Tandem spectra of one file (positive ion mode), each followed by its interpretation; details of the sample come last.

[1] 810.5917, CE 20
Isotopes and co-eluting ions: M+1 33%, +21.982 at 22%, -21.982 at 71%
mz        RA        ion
184.072   100       C5H15NO4P+
810.592   10        precursor
808.579   8
185.074   6
124.997   6
ID: Ion C46H85NO8P+, likely [M+H]+ of C46H84NO8P; structure open. Class: Glycerophospholipids. Confidence 0.95. It comes off at 929 s.

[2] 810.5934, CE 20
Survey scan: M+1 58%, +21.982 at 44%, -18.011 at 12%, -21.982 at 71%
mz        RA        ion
184.072   100       C5H15NO4P+
810.592   6         precursor
808.573   6
ID: Ion C46H85NO8P+, likely [M+H]+ of C46H84NO8P; structure open. Class: Glycerophospholipids. Confidence 0.94. It comes off at 930 s.

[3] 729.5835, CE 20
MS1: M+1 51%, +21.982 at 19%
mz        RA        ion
184.072   100       C5H15NO4P+
729.586   16        precursor
166.062   4         C5H13NO3P+
204.085   4
ID: [M+H]+ of SM 36:2;O2, C41H81N2O6P (rule-based lipid annotation). Only the total of carbons and double bonds is known. It comes off at 931 s.

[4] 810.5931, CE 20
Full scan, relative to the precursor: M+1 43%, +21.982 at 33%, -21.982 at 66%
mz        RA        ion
184.071   100       C5H15NO4P+
810.590   12        precursor
808.579   8
124.998   4
ID: [M+H]+ of PC 38:4, C46H84NO8P (rule-based lipid annotation). It comes off at 931 s.

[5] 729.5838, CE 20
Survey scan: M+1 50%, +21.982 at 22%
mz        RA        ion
184.071   100       C5H15NO4P+
729.585   17        precursor
185.075   10
ID: [M+H]+ of SM 36:2;O2, C41H81N2O6P. Confidence 0.97. It comes off at 931 s.

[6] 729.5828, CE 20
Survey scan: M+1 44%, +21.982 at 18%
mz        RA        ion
184.072   100       C5H15NO4P+
729.582   13        precursor
124.999   6         C2H6O4P+
ID: [M+H]+ of SM 36:2;O2, C41H81N2O6P. Confidence 0.96. It comes off at 932 s.

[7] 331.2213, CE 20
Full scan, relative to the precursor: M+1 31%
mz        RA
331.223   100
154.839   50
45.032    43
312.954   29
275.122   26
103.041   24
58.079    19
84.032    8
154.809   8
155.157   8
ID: Unassigned. It comes off at 932 s.

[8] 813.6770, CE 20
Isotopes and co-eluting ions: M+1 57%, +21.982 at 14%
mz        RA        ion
184.072   100       C5H15NO4P+
813.677   21        precursor
ID: sphingomyelin; SM 42:2;O2; C47H93N2O6P; [M+H]+. It comes off at 933 s.

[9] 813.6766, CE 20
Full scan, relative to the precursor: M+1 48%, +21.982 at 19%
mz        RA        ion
184.072   100       C5H15NO4P+
813.678   24        precursor
185.074   8
ID: sphingomyelin; SM 42:2;O2; C47H93N2O6P; [M+H]+. Only the total of carbons and double bonds is known. It comes off at 933 s.

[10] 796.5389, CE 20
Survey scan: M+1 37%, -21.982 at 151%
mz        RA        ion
184.072   100
796.536   48        precursor
613.475   34
780.543   17
146.980   16        C2H5NaO4P+
782.560   15
758.560   9
614.476   9
615.482   8
124.999   6
ID: Composition C42H80NNaO9P+; not identified further. Class: Glycerophospholipids. This ion alone may not settle the call. Confidence 0.97. It comes off at 933 s.

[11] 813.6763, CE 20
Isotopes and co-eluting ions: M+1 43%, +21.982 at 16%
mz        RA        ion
184.071   100       C5H15NO4P+
813.676   12        precursor
185.075   6
ID: sphingomyelin; SM 42:2;O2; C47H93N2O6P; [M+H]+. Only the total of carbons and double bonds is known. It comes off at 934 s.

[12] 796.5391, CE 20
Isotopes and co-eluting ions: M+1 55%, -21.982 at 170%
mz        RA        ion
184.072   100
796.536   53        precursor
613.476   41
780.544   21
146.982   15        C2H5NaO4P+
614.476   15
782.557   12
781.549   10
783.557   10
441.233   9
ID: Composition C42H80NNaO9P+; not identified further. Class: Glycerophospholipids. This ion alone may not settle the call. Confidence 0.97. It comes off at 934 s.

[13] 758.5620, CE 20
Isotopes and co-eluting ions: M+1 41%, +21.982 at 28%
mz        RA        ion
184.071   100       C5H15NO4P+
758.562   38        precursor
185.074   6
ID: phosphatidylcholine; PC 34:2; C42H80NO8P; [M+H]+. It comes off at 937 s.

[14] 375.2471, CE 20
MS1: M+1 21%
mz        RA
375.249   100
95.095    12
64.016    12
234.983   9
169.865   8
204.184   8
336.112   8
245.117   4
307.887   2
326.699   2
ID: Unknown. It comes off at 937 s.

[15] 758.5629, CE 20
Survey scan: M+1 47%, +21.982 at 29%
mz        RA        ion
184.072   100       C5H15NO4P+
758.561   32        precursor
185.075   5
ID: phosphatidylcholine; PC 34:2; C42H80NO8P; [M+H]+. It comes off at 937 s.

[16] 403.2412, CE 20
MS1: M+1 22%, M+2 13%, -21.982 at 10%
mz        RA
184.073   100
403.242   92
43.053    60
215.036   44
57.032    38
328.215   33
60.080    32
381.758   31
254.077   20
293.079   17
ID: No annotation. It comes off at 940 s.

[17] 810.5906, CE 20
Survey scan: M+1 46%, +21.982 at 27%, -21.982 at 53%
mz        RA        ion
184.071   100       C5H15NO4P+
808.573   10
810.589   9         precursor
124.999   7         C2H6O4P+
ID: Ion C46H85NO8P+, likely [M+H]+ of C46H84NO8P; structure open. Class: Glycerophospholipids. Confidence 0.92. It comes off at 941 s.

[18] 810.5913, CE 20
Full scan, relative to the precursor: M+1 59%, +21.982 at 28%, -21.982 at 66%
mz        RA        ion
184.072   100       C5H15NO4P+
146.980   9
808.569   6
810.590   6         precursor
185.074   4
ID: Ion C46H85NO8P+, likely [M+H]+ of C46H84NO8P; structure open. Class: Glycerophospholipids. Confidence 0.92. It comes off at 942 s.

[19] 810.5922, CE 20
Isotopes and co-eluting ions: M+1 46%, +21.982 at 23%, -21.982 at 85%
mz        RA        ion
184.071   100       C5H15NO4P+
808.579   9
810.591   7         precursor
124.999   6         C2H6O4P+
146.981   5
ID: Ion C46H85NO8P+, likely [M+H]+ of C46H84NO8P; structure open. Class: Glycerophospholipids. Confidence 0.93. It comes off at 943 s.

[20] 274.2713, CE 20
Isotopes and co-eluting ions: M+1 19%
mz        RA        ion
274.271   100       precursor
256.261   61        C16H34NO+ (H2O lost)
85.100    38        C6H13+
88.075    32        C4H10NO+
189.161   28
49.917    8
62.084    8
268.903   8
ID: Composition C16H36NO2+; not identified further. Confidence 1.00. It comes off at 943 s.
Ranked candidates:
- Palmitic acid, CCCCCCCCCCCCCCCC(=O)O as [M+NH4]+ 0.30
- Lauryldiethanolamine, CCCCCCCCCCCCN(CCO)CCO as [M+H]+ 0.22
- none of these 0.48

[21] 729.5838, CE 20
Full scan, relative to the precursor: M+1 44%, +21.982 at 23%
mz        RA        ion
184.072   100       C5H15NO4P+
729.584   15        precursor
60.080    10        C3H10N+
124.999   6         C2H6O4P+
185.076   6
727.567   4
ID: sphingomyelin; SM 36:2;O2; C41H81N2O6P; [M+H]+. It comes off at 943 s.

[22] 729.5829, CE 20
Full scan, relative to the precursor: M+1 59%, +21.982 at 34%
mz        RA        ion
184.072   100       C5H15NO4P+
729.585   14        precursor
727.564   7
185.077   5
124.999   4         C2H6O4P+
ID: Fragments are those of a sphingomyelin. Mass fits SM 36:2;O2, C41H81N2O6P, as [M+H]+. It comes off at 944 s.

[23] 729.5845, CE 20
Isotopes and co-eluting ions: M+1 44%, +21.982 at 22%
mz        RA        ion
184.072   100       C5H15NO4P+
729.583   11        precursor
124.998   6         C2H6O4P+
ID: Lipid: SM 36:2;O2 (C41H81N2O6P, [M+H]+). It comes off at 945 s.

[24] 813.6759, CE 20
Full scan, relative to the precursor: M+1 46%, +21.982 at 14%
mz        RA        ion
184.072   100       C5H15NO4P+
813.678   17        precursor
185.075   6
ID: Level 3: SM 42:2;O2 | C47H93N2O6P | [M+H]+. It comes off at 946 s.

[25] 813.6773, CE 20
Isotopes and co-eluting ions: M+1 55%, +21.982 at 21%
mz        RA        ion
184.071   100       C5H15NO4P+
813.678   17        precursor
185.075   5
124.998   4         C2H6O4P+
ID: SM 42:2;O2, C47H93N2O6P, [M+H]+; sphingomyelin by its class-specific fragments. It comes off at 946 s.

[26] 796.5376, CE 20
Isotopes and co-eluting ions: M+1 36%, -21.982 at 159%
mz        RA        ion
184.071   100
796.539   36        precursor
613.473   20
780.541   9
611.464   8         C39H63O5+
794.527   6
781.548   6
782.558   5
614.482   5         C33H70NNaO5P+
794.595   5
ID: Composition C42H80NNaO9P+; not identified further. Class: Glycerophospholipids. This ion alone may not settle the call. Confidence 0.97. It comes off at 946 s.

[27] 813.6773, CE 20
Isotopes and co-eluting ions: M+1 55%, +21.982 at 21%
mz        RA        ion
184.072   100       C5H15NO4P+
813.675   16        precursor
185.075   7
ID: sphingomyelin; SM 42:2;O2; C47H93N2O6P; [M+H]+. It comes off at 947 s.

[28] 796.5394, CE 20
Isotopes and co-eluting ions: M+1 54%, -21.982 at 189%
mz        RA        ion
184.072   100
796.537   55        precursor
613.476   28
780.551   19
794.526   12
737.467   11        C39H71NaO9P+ (C3H9N lost)
146.981   10        C2H5NaO4P+
782.557   8
781.541   7
611.461   7
ID: Composition C42H80NNaO9P+; not identified further. Class: Glycerophospholipids. This ion alone may not settle the call. Confidence 0.97. It comes off at 947 s.

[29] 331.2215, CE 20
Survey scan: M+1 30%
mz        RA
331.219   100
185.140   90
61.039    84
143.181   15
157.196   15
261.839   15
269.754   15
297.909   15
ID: No confident match or formula. It comes off at 948 s.

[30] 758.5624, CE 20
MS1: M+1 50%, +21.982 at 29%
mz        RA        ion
184.072   100       C5H15NO4P+
758.561   39        precursor
124.999   6         C2H6O4P+
185.075   5
ID: Fragments are those of a phosphatidylcholine. Mass fits PC 34:2, C42H80NO8P, as [M+H]+. It comes off at 950 s.

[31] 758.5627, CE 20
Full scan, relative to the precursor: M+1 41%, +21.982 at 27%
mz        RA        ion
184.072   100       C5H15NO4P+
758.562   32        precursor
185.074   5
ID: Lipid: PC 34:2 (C42H80NO8P, [M+H]+). It comes off at 951 s.

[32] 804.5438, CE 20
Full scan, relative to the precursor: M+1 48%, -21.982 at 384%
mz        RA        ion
804.544   100       precursor
184.072   77
146.980   55
621.479   47
622.481   24
185.074   21
802.679   19
745.473   19        C41H71NaO8P+ (C3H9N lost)
623.485   16
747.484   8
ID: Composition C44H80NNaO8P+; not identified further. Class: Glycerophospholipids. Confidence 0.98. It comes off at 951 s.

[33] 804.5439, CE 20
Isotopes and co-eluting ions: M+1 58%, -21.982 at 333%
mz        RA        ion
804.546   100       precursor
184.072   92
146.981   35        C2H5NaO4P+
621.480   25
622.484   24
745.469   15
599.498   14
185.076   11
786.446   7
623.491   7
ID: Composition C44H80NNaO8P+; not identified further. Class: Glycerophospholipids. Confidence 0.98. It comes off at 951 s.

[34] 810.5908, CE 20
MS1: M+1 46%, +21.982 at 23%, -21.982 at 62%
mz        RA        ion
184.072   100       C5H15NO4P+
810.593   8         precursor
808.578   7
ID: Ion C46H85NO8P+, likely [M+H]+ of C46H84NO8P; structure open. Class: Glycerophospholipids. Confidence 0.93. It comes off at 955 s.

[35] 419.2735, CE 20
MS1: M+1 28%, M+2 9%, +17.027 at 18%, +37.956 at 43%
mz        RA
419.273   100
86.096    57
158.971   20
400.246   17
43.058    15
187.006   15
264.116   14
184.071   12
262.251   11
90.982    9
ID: No annotation. It comes off at 956 s.

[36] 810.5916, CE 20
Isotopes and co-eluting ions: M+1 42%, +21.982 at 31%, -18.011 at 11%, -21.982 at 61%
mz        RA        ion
184.072   100       C5H15NO4P+
808.575   12
810.589   10        precursor
124.999   6         C2H6O4P+
146.981   5
ID: Ion C46H85NO8P+, likely [M+H]+ of C46H84NO8P; structure open. Class: Glycerophospholipids. Confidence 0.93. It comes off at 956 s.

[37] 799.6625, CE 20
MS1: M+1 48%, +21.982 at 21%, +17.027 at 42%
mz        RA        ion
184.072   100       C5H15NO4P+
780.549   10
782.570   7
185.077   4
799.664   4         precursor
ID: [M+H]+ of SM 41:2;O2, C46H91N2O6P. Confidence 0.94. It comes off at 956 s.

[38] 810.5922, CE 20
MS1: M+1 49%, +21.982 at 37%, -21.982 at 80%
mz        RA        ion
184.072   100       C5H15NO4P+
810.589   9         precursor
808.574   7
ID: Ion C46H85NO8P+, likely [M+H]+ of C46H84NO8P; structure open. Class: Glycerophospholipids. Confidence 0.93. It comes off at 957 s.

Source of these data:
Organism: Homo sapiens
MS platform: Bruker TIMS tof MS
Extract: FASP residue (concentrate)
Material: urine
Sample metadata: chromatography: Reversed phase; Bruker Intensity Solo 1.8 C18-2 (2.1 × 100 mm 1.8 μm 90 Å)
Project: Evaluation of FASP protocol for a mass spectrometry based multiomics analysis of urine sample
